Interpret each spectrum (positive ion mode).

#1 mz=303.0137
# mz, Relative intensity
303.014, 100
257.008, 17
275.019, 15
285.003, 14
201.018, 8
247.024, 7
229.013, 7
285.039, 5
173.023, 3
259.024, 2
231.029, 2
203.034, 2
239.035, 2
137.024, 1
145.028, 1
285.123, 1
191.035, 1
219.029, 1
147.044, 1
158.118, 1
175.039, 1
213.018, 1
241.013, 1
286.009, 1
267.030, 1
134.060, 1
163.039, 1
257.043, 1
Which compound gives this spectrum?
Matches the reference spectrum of Ellagic acid. Formula C14H6O8, ion [M+H]+, structure O=c1oc2c(O)c(O)cc3c(=O)oc4c(O)c(O)cc1c4c23. A positional isomer or stereoisomer could give the same spectrum. Compound class: Phenylpropanoids and polyketides > Tannins. Energy setting: 27.5.
Assigned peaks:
  m/z 203.034 C11H7O4+ (loss of C3O4)
  m/z 219.029 C11H7O5+ (loss of C3O3)
  m/z 231.029 C12H7O5+ (loss of C2O3)
  m/z 247.024 C12H7O6+ (loss of C2O2)
  m/z 259.024 C13H7O6+ (loss of CO2)
  m/z 275.019 C13H7O7+ (loss of CO)
  m/z 303.014 C14H7O8+ precursor

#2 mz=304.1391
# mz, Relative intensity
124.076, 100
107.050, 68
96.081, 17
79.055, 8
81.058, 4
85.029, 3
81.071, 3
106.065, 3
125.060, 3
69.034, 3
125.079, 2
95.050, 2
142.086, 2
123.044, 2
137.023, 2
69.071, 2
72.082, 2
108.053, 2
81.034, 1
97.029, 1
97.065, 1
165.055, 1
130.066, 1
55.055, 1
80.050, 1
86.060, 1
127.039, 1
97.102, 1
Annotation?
C13H22NO7+; most likely C13H21NO7 as [M+H]+. No structure assigned. Energy setting: 27.5.
Assigned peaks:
  m/z 79.055 C6H7+
  m/z 96.081 C6H10N+
  m/z 107.050 C7H7O+ (loss of C6H15NO6)
  m/z 124.076 C7H10NO+ (loss of C6H12O6)

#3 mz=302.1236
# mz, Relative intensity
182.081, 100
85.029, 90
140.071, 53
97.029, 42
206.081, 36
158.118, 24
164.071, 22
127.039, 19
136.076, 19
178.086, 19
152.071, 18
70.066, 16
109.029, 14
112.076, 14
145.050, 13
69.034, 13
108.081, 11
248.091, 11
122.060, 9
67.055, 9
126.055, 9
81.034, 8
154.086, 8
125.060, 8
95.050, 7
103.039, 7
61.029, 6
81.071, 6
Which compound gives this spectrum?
C13H20NO7+; most likely C13H19NO7 as [M+H]+. No structure assigned. Energy setting: 27.5.
Chance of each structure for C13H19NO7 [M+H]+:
  CCC1=C(C)C(=O)N(C2OC(CO)C(O)C(O)C2O)C1=O 0.35
  not listed 0.65
Assigned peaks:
  m/z 61.029 C2H5O2+
  m/z 67.055 C5H7+
  m/z 69.034 C4H5O+
  m/z 70.066 C4H8N+
  m/z 81.034 C5H5O+
  m/z 81.071 C6H9+
  m/z 85.029 C4H5O2+
  m/z 95.050 C6H7O+
  m/z 97.029 C5H5O2+
  m/z 103.039 C4H7O3+ (loss of C9H13NO4)
  m/z 108.081 C7H10N+ (loss of C6H10O7)
  m/z 109.029 C6H5O2+ (loss of C7H15NO5)
  m/z 112.076 C6H10NO+ (loss of C7H10O6)
  m/z 122.060 C7H8NO+ (loss of C6H12O6)
  m/z 125.060 C7H9O2+ (loss of C6H11NO5)
  m/z 126.055 C6H8NO2+ (loss of C7H12O5)
  m/z 127.039 C6H7O3+ (loss of C7H13NO4)
  m/z 136.076 C8H10NO+ (loss of C5H10O6)
  m/z 140.071 C7H10NO2+ (loss of C6H10O5)
  m/z 145.050 C6H9O4+ (loss of C7H11NO3)
  m/z 152.071 C8H10NO2+ (loss of C5H10O5)
  m/z 154.086 C8H12NO2+ (loss of C5H8O5)
  m/z 158.118 C8H16NO2+ (loss of C5H4O5)
  m/z 164.071 C9H10NO2+ (loss of C4H10O5)
  m/z 178.086 C10H12NO2+ (loss of C3H8O5)
  m/z 182.081 C9H12NO3+ (loss of C4H8O4)
  m/z 206.081 C11H12NO3+ (loss of C2H8O4)
  m/z 248.091 C13H14NO4+ (loss of 3 H2O)

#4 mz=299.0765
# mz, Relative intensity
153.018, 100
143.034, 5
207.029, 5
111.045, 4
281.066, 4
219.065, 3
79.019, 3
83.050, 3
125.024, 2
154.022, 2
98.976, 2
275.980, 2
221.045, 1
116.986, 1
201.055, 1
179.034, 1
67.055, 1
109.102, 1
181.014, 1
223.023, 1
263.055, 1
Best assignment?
Ion formula C13H15O8+; adduct and structure open. Likely class: Benzene and substituted derivatives. Energy setting: 27.5.
Assigned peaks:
  m/z 111.045 C6H7O2+ (loss of C7H8O6)
  m/z 143.034 C6H7O4+ (loss of C7H8O4)
  m/z 153.018 C7H5O4+ (loss of C6H10O4)
  m/z 207.029 C10H7O5+ (loss of C3H8O3)
  m/z 281.066 C13H13O7+ (loss of H2O)

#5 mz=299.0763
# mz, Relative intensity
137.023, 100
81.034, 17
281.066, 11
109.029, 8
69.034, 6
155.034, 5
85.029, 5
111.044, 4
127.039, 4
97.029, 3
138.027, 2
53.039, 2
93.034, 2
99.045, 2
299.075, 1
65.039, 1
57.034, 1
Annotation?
Ion formula C13H15O8+; adduct and structure open. Energy setting: 27.5.
Assigned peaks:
  m/z 69.034 C4H5O+
  m/z 81.034 C5H5O+
  m/z 85.029 C4H5O2+
  m/z 109.029 C6H5O2+ (loss of C7H10O6)
  m/z 137.023 C7H5O3+ (loss of C6H10O5)
  m/z 155.034 C7H7O4+ (loss of C6H8O4)
  m/z 281.066 C13H13O7+ (loss of H2O)
  m/z 299.075 C13H15O8+ precursor

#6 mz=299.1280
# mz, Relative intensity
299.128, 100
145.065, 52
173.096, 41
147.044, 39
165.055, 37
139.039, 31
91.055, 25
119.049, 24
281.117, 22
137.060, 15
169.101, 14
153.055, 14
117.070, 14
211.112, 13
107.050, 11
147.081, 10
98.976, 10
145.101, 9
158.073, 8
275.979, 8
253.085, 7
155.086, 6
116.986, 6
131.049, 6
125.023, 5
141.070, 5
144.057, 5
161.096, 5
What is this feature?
C18H19O4+; most likely C18H18O4 as [M+H]+. No structure assigned. Energy setting: 27.5.
Chance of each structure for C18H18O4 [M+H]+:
  CC=Cc1ccc2c(c1)C(C)C(c1cc(O)c(O)c(O)c1)O2 (in silico) 0.12
  CC=Cc1ccc2c(c1)C(C)C(c1ccc(O)c(O)c1O)O2 (in silico) 0.03
  not listed 0.85
Assigned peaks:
  m/z 91.055 C7H7+
  m/z 107.050 C7H7O+ (loss of C11H12O3)
  m/z 117.070 C9H9+ (loss of C9H10O4)
  m/z 119.049 C8H7O+ (loss of C10H12O3)
  m/z 125.023 C6H5O3+ (loss of C12H14O)
  m/z 131.049 C9H7O+ (loss of C9H12O3)
  m/z 137.060 C8H9O2+ (loss of C10H10O2)
  m/z 139.039 C7H7O3+ (loss of C11H12O)
  m/z 141.070 C11H9+ (loss of C7H10O4)
  m/z 144.057 C10H8O+•
  m/z 145.065 C10H9O+ (loss of C8H10O3)
  m/z 145.101 C11H13+ (loss of C7H6O4)
  m/z 147.044 C9H7O2+ (loss of C9H12O2)
  m/z 147.081 C10H11O+ (loss of C8H8O3)
  m/z 153.055 C8H9O3+ (loss of C10H10O)
  m/z 155.086 C12H11+ (loss of C6H8O4)
  m/z 158.073 C11H10O+•
  m/z 161.096 C11H13O+ (loss of C7H6O3)
  m/z 165.055 C9H9O3+ (loss of C9H10O)
  m/z 169.101 C13H13+ (loss of C5H6O4)
  m/z 173.096 C12H13O+ (loss of C6H6O3)
  m/z 211.112 C15H15O+ (loss of C3H4O3)
  m/z 253.085 C16H13O3+ (loss of C2H6O)
  m/z 281.117 C18H17O3+ (loss of H2O)
  m/z 299.128 C18H19O4+ precursor

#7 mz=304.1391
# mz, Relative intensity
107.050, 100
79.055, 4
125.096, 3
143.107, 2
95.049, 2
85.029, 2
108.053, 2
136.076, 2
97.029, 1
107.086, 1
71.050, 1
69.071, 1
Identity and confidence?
C13H22NO7+; most likely C13H18O7 as [M+NH4]+. No structure assigned. Likely class: Organooxygen compounds. Energy setting: 27.5.
Chance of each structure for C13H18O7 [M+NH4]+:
  Salicin, OCc1ccccc1OC1OC(CO)C(O)C(O)C1O 0.25
  2-hydroxybenzyl beta-d-glucopyranoside, OCC1OC(OCc2ccccc2O)C(O)C(O)C1O 0.03
  OCc1ccccc1OC1C(CO)OC(O)C(O)C1O 0.03
  not listed 0.69
Assigned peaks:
  m/z 107.050 C7H7O+ (loss of C6H15NO6)

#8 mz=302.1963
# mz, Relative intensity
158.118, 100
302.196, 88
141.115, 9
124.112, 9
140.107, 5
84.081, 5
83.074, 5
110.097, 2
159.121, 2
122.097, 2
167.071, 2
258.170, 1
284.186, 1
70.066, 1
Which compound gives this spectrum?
Trachelanthine, C15H27NO5, [M+H]+, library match (level 2). SMILES CC(C)C(O)(C(=O)OCC1CC[N+]2([O-])CCCC12)C(C)O No standard was run, so an isomer is possible. Class: Pyrrolizidines. Energy setting: 27.5.
Assigned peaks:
  m/z 84.081 C5H10N+
  m/z 110.097 C7H12N+ (loss of C8H16O5)
  m/z 122.097 C8H12N+ (loss of C7H16O5)
  m/z 124.112 C8H14N+ (loss of C7H14O5)
  m/z 140.107 C8H14NO+ (piece *CC1CC[N+]2([O-])CCCC12)
  m/z 158.118 C8H16NO2+ (piece *OCC1CC[N+]2([O-])CCCC12)
  m/z 302.196 C15H28NO5+ precursor

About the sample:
Species named by the depositors: Bergenia purpurascens
MS platform: Q Exactive
Data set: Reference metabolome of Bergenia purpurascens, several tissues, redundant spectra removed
